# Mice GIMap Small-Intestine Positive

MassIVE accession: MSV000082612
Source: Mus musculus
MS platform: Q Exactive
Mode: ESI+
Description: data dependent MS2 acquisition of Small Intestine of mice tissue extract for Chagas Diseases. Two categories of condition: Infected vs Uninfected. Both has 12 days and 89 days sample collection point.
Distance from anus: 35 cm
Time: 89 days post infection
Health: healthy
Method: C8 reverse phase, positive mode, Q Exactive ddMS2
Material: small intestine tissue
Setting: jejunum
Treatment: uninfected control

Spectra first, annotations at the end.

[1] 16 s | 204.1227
[204.1219,28] precursor
[145.0493,8] C6H9O4+ (loss of C3H9N)
[144.1016,3] C7H14NO2+ (loss of C2H4O2)
[133.0343,2]
[130.0860,4]
[129.1020,6]
[85.0282,100] C4H5O2+ acylcarnitine marker
[84.0806,18] C5H10N+
[60.0809,14] C3H10N+ protonated trimethylamine
[2] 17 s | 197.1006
[197.1007,25] precursor
[180.0740,32] C6H11N3NaO2+ (loss of NH3)
[179.0900,100] C6H12N4NaO+ (loss of H2O)
[162.0634,15]
[152.0683,6]
[138.0524,52] C5H9NNaO2+ (loss of CH5N3)
[137.0684,40] C5H10N2NaO+ (loss of CH4N2O)
[82.0375,3]
[3] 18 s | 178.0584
[178.0585,100] precursor
[160.9817,5]
[160.0480,1] C6H7N3NaO+ (loss of H2O)
[134.0688,1] C5H9N3Na+ (loss of CO2)
[133.0370,20] C5H6N2NaO+ (loss of CH3NO)
[132.0809,1]
[131.9936,1]
[119.0780,2]
[118.0757,1]
[117.9874,2]
[72.0807,1]
[71.0684,5]
[70.0651,4] C4H8N+
[62.9819,13]
[61.0529,1]
[60.0558,3]
[60.0446,2] C2H6NO+
[4] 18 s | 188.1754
[188.1755,33] precursor
[171.1489,31] C9H19N2O+ (loss of NH3)
[170.0630,6]
[144.0140,4]
[142.1227,2]
[117.1020,8] C5H13N2O+ (loss of C4H9N)
[114.0912,11] C6H12NO+ (loss of C3H10N2)
[112.1119,5] C7H14N+ (loss of C2H8N2O)
[100.0755,72] C5H10NO+ (loss of C4H12N2)
[84.0806,6] C5H10N+
[72.0807,100] C4H10N+
[72.0443,2] C3H6NO+
[71.0684,8]
[70.0651,11] C4H8N+
[58.0653,6] C3H8N+
[5] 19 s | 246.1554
[246.1555,100] precursor
[229.1284,7] C9H17N4O3+ (loss of NH3)
[228.1693,5]
[228.1075,5]
[216.1075,5]
[198.0974,5] C7H12N5O2+ (loss of C2H8O)
[187.1074,7] C8H15N2O3+ (loss of CH5N3)
[186.0609,8]
[175.1186,31] C6H15N4O2+ (loss of C3H5NO)
[172.0816,6]
[165.9905,5]
[158.0921,17] C6H12N3O2+ (loss of C3H8N2O)
[147.1124,35] C6H15N2O2+ (loss of C3H5N3O)
[147.0761,20] C5H11N2O3+ (loss of C4H9N3)
[133.0605,7] C4H9N2O3+
[133.0343,12]
[130.0971,5] C5H12N3O+
[130.0862,31] C6H12NO2+
[130.0496,14] C5H8NO3+
[129.1019,31] C6H13N2O+
[126.0910,4] C7H12NO+
[117.1019,5] C5H13N2O+
[116.0703,18] C5H10NO2+
[115.0863,9] C5H11N2O+
[114.0659,13] C4H8N3O+
[112.0867,9] C5H10N3+
[105.1100,8]
[104.1068,9] C5H14NO+
[100.0755,9] C5H10NO+
[86.0962,26] C5H12N+
[84.0806,90] C5H10N+
[84.0442,10] C4H6NO+
[72.0807,83] C4H10N+
[70.0650,60] C4H8N+
[60.0557,16]
[55.0544,9] C4H7+

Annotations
1 (204.1227): C9H17NO4, seen as [M+H]+. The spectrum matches Acetylcarnitine, CC(=O)OC(CC(=O)[O-])C[N+](C)(C)C (MSI level 2). Belongs to Fatty Acyls.
2 (197.1006): [M+Na]+, C6H14N4O2, N=C(N)NCCCC(N)C(=O)O, Arginine [level 2]. Belongs to Organic acids and derivatives / Carboxylic acids and derivatives.
3 (178.0584): C6H9N3O2, seen as [M+Na]+; assigned to histidine, NC(Cc1c[nH]cn1)C(=O)O. Class: Carboxylic acids and derivatives. Confidence 0.91.
Chance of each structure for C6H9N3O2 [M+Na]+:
- histidine, NC(Cc1c[nH]cn1)C(=O)O, p=91%
- something else, p=9%
4 (188.1754): N1-Acetylspermidine, C9H21N3O, [M+H]+, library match (level 2). SMILES O=C(C)NCCCNCCCCN. Belongs to Carboximidic acids and derivatives.
5 (246.1554): Ion C9H20N5O3+, likely [M+H]+ of C9H19N5O3; structure open.
Chance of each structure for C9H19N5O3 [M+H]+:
- alanylarginine, CC(N)C(=O)NC(CCCN=C(N)N)C(=O)O, p=15%
- Arginylalanine, CC(NC(=O)C(N)CCCNC(=N)N)C(=O)O, p=8%
- something else, p=77%
